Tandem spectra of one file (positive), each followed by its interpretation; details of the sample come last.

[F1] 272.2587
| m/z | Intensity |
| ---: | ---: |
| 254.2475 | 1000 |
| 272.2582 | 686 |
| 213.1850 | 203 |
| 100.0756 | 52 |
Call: The ion is C16H34NO2+. Estimated probability 1.00. Elutes at 807 s.
Peak assignments: 100.0756 C5H10NO+ | 213.1850 C13H25O2+ (C3H9N lost) | 254.2475 C16H32NO+ (H2O lost) | 272.2582 C16H34NO2+ (precursor)

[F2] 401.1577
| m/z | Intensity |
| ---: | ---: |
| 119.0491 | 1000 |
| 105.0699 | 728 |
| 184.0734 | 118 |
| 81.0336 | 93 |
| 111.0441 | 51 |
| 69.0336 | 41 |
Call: Likely formula C22H24O7 ([M+H]+, ion C22H25O7+). Likely class: Benzene and substituted derivatives. Estimated probability 0.91. Elutes at 806 s.
Peak assignments: 69.0336 C4H5O+ | 81.0336 C5H5O+ | 105.0699 C8H9+ | 111.0441 C6H7O2+ | 119.0491 C8H7O+ | 184.0734 C9H12O4+•

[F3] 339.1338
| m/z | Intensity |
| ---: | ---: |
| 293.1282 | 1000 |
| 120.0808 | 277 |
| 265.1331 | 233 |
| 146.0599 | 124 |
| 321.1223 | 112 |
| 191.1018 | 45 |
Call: Likely formula C19H18N2O4 ([M+H]+, ion C19H19N2O4+). Likely class: Carboxylic acids and derivatives. Estimated probability 0.98. Elutes at 810 s.
Peak assignments: 120.0808 C8H10N+ | 146.0599 C9H8NO+ | 265.1331 C17H17N2O+ (C2H2O3 lost) | 293.1282 C18H17N2O2+ (CH2O2 lost) | 321.1223 C19H17N2O3+ (H2O lost)
Chance of each structure for C19H18N2O4 [M+H]+: O=C(O)C(Cc1ccccc1)N1C(=O)NC(Cc2ccccc2)C1=O: 0.48 | something else: 0.52

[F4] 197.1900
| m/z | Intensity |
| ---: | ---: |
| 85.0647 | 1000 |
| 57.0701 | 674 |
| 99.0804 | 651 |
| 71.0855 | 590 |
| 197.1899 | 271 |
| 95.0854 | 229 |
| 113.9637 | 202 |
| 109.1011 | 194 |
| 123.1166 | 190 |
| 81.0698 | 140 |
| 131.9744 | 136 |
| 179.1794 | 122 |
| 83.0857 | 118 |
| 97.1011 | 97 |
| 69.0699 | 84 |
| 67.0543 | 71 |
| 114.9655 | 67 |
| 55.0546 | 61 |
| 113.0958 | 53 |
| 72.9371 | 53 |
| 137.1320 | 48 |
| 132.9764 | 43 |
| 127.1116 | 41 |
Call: The ion is C13H25O+. Estimated probability 0.99. Elutes at 802 s.
Peak assignments: 55.0546 C4H7+ | 57.0701 C4H9+ | 67.0543 C5H7+ | 69.0699 C5H9+ | 71.0855 C5H11+ | 81.0698 C6H9+ | 83.0857 C6H11+ | 85.0647 C5H9O+ | 95.0854 C7H11+ | 97.1011 C7H13+ | 99.0804 C6H11O+ (C7H14 lost) | 109.1011 C8H13+ (C5H12O lost) | 113.0958 C7H13O+ (C6H12 lost) | 123.1166 C9H15+ (C4H10O lost) | 127.1116 C8H15O+ (C5H10 lost) | 137.1320 C10H17+ (C3H8O lost) | 179.1794 C13H23+ (H2O lost) | 197.1899 C13H25O+ (precursor)

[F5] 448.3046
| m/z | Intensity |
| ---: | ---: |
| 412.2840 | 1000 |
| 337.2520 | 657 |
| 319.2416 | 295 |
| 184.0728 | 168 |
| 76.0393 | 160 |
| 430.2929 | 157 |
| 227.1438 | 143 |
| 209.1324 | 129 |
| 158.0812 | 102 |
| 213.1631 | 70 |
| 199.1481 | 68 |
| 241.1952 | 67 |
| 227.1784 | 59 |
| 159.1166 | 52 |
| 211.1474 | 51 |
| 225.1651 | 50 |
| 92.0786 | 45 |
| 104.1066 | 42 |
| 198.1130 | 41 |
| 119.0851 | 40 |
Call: [M+H-H2O]+, C26H43NO6, CC(CCC(=O)NCC(=O)O)C1CCC2C3C(O)CC4CC(O)CCC4(C)C3CC(O)C12C, glycocholic acid [level 2]. Elutes at 798 s.
Peak assignments: 76.0393 C2H6NO2+ | 119.0851 C9H11+ | 158.0812 C7H12NO3+ | 159.1166 C12H15+ | 199.1481 C15H19+ | 209.1324 C16H17+ | 211.1474 C16H19+ | 213.1631 C16H21+ | 227.1438 C16H19O+ | 227.1784 C17H23+ | 241.1952 C18H25+ | 319.2416 C24H31+ | 337.2520 C24H33O+ | 412.2840 C26H38NO3+ (2 H2O lost)

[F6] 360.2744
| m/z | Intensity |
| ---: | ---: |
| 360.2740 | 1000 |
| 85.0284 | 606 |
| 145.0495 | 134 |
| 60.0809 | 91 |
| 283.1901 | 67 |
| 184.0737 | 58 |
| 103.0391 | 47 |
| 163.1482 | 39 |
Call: acylcarnitine; CAR 12:0;O; C19H37NO5; [M+H]+. Only the carbons, unsaturation and extra oxygens of the chain are known. Elutes at 794 s.
Peak assignments: 60.0809 C3H10N+ | 85.0284 C4H5O2+ | 103.0391 C4H7O3+ | 145.0495 C6H9O4+ | 163.1482 C12H19+ | 283.1901 C16H27O4+ (C3H11NO lost) | 360.2740 C19H38NO5+ (precursor)

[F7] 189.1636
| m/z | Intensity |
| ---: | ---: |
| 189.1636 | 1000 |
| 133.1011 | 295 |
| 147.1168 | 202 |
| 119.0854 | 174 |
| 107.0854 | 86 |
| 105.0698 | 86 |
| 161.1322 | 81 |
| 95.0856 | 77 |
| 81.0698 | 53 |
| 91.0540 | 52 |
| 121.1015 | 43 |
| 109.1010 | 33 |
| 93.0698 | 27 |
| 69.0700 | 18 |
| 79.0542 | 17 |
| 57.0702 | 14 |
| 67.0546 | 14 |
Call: The ion is C14H21+. Estimated probability 1.00. Elutes at 802 s.
Peak assignments: 57.0702 C4H9+ | 67.0546 C5H7+ | 69.0700 C5H9+ | 79.0542 C6H7+ | 81.0698 C6H9+ | 91.0540 C7H7+ (C7H14 lost) | 93.0698 C7H9+ (C7H12 lost) | 95.0856 C7H11+ (C7H10 lost) | 105.0698 C8H9+ (C6H12 lost) | 107.0854 C8H11+ (C6H10 lost) | 109.1010 C8H13+ (C6H8 lost) | 119.0854 C9H11+ (C5H10 lost) | 121.1015 C9H13+ (C5H8 lost) | 133.1011 C10H13+ (C4H8 lost) | 147.1168 C11H15+ (C3H6 lost) | 161.1322 C12H17+ (C2H4 lost) | 189.1636 C14H21+ (precursor)

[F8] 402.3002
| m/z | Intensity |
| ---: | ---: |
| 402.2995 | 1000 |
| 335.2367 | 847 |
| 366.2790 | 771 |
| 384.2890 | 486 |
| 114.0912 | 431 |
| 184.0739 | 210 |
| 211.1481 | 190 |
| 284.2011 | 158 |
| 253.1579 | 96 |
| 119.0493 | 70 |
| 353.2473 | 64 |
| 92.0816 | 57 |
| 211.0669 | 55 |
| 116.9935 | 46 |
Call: The ion is C25H40NO3+. Estimated probability 0.97. Elutes at 811 s.
Peak assignments: 114.0912 C6H12NO+ | 119.0493 C8H7O+ | 211.1481 C16H19+ | 284.2011 C19H26NO+ | 335.2367 C24H31O+ (CH9NO2 lost) | 353.2473 C24H33O2+ (CH7NO lost) | 366.2790 C25H36NO+ (2 H2O lost) | 384.2890 C25H38NO2+ (H2O lost) | 402.2995 C25H40NO3+ (precursor)

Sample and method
Sample origin: Homo sapiens
Material: serum (reference material SRM 971)
Method: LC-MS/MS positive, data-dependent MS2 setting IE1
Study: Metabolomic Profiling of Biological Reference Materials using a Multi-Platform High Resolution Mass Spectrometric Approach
